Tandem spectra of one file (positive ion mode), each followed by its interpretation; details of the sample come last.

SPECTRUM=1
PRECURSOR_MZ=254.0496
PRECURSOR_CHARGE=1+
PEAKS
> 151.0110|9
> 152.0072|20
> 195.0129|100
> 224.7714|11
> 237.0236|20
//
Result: Formula only (level 4): C8H10ClF2N3O2, [M+H]+. Eluted at 439 s.
Fragment ions: 152.0072 C5H5ClF2N+ | 195.0129 C6H6ClF2N2O+ (C2H5NO lost) | 237.0236 C8H8ClF2N2O2+ (NH3 lost)

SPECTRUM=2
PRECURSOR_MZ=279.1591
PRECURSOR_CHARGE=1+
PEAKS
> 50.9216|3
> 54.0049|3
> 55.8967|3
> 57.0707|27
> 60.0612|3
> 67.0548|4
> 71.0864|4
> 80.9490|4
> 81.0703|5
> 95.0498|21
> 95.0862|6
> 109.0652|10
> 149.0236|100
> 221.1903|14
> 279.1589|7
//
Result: C16H23O4+; most likely C16H22O4 as [M+H]+. No structure assigned. Likely class: Benzene and substituted derivatives. (p = 0.97). Eluted at 336 s.
Fragment ions: 57.0707 C4H9+ | 71.0864 C5H11+ | 81.0703 C6H9+ | 95.0498 C6H7O+ | 95.0862 C7H11+ | 109.0652 C7H9O+ | 149.0236 C8H5O3+ | 279.1589 C16H23O4+ (precursor)
Structure candidates for C16H22O4 [M+H]+, most likely first: O=C1CCC2(CC1)OOC1(O2)C2CC3CC(C2)CC1C3 (0.27) | Diisobutyl phthalate, CC(C)COC(=O)c1ccccc1C(=O)OCC(C)C (0.17) | Dibutyl phthalate, CCCCOC(=O)c1ccccc1C(=O)OCCCC (0.12) | MEHP, CCCCC(CC)COC(=O)c1ccccc1C(=O)O (0.05) | Octyl hydrogen phthalate, CCCCCCCCOC(=O)c1ccccc1C(=O)O (0.03) | other (0.36)

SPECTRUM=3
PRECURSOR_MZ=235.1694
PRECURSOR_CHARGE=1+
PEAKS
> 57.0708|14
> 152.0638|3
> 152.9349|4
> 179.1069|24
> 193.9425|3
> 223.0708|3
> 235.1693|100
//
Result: C15H23O2+; most likely C15H22O2 as [M+H]+. No structure assigned. (p = 0.95). Eluted at 318 s.
Fragment ions: 57.0708 C4H9+ | 179.1069 C11H15O2+ (C4H8 lost) | 235.1693 C15H23O2+ (precursor)
Structure candidates for C15H22O2 [M+H]+, most likely first: 3,5-Ditert-butyl-4-hydroxybenzaldehyde, CC(C)(C)c1cc(C=O)cc(C(C)(C)C)c1O (0.47) | 3,5-Di-tert-butylsalicylaldehyde, CC(C)(C)c1cc(C=O)c(O)c(C(C)(C)C)c1 (0.06) | butan-2-yl 4-tert-butylbenzoate, CCC(C)OC(=O)c1ccc(C(C)(C)C)cc1 (0.03) | other (0.44)

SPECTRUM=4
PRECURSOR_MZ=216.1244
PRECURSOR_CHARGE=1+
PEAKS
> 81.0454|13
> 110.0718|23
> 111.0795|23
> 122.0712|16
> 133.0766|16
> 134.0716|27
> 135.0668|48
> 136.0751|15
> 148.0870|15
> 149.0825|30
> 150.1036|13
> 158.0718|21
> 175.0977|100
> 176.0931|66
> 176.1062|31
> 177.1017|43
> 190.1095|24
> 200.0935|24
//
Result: Ion formula probably C11H14N5+. (p = 0.81). Eluted at 604 s.
Fragment ions: 81.0454 C4H5N2+ | 110.0718 C5H8N3+ | 122.0712 C6H8N3+ (C5H6N2 lost) | 133.0766 C8H9N2+ (C3H5N3 lost) | 134.0716 C7H8N3+ (C4H6N2 lost) | 135.0668 C6H7N4+ (C5H7N lost) | 136.0751 C6H8N4+• | 148.0870 C8H10N3+ (C3H4N2 lost) | 149.0825 C7H9N4+ (C4H5N lost) | 150.1036 C8H12N3+ (C3H2N2 lost) | 158.0718 C9H8N3+ (C2H6N2 lost) | 175.0977 C9H11N4+ (C2H3N lost) | 176.0931 C8H10N5+ (C3H4 lost) | 176.1062 C9H12N4+• | 177.1017 C8H11N5+• | 190.1095 C9H12N5+ (C2H2 lost) | 200.0935 C10H10N5+ (CH4 lost)

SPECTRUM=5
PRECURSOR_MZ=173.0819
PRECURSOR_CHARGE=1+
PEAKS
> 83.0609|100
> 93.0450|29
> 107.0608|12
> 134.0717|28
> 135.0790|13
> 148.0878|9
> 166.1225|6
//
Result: C9H9N4+ fits the precursor and fragments; [M+H]+ of C9H8N4. Structure not assigned. Eluted at 654 s.
Fragment ions: 93.0450 C5H5N2+ (C4H4N2 lost) | 107.0608 C6H7N2+ (C3H2N2 lost) | 134.0717 C7H8N3+ (C2HN lost)

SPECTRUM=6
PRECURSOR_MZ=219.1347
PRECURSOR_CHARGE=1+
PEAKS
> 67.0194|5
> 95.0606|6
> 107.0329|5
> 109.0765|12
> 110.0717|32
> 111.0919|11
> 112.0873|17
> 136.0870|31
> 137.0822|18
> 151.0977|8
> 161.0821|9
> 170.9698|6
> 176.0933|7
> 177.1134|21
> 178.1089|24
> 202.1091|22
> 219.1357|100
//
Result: Ion formula C10H15N6+; adduct and structure open. (p = 0.97). Eluted at 615 s.
Fragment ions: 95.0606 C5H7N2+ | 109.0765 C6H9N2+ | 110.0717 C5H8N3+ | 111.0919 C6H11N2+ | 112.0873 C5H10N3+ | 136.0870 C7H10N3+ (C3H5N3 lost) | 137.0822 C6H9N4+ (C4H6N2 lost) | 151.0977 C7H11N4+ (C3H4N2 lost) | 161.0821 C8H9N4+ (C2H6N2 lost) | 176.0933 C8H10N5+ (C2H5N lost) | 178.1089 C8H12N5+ (C2H3N lost) | 202.1091 C10H12N5+ (NH3 lost) | 219.1357 C10H15N6+ (precursor)

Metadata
Mass spectrometer: Q Exactive
Run type: blank
Method: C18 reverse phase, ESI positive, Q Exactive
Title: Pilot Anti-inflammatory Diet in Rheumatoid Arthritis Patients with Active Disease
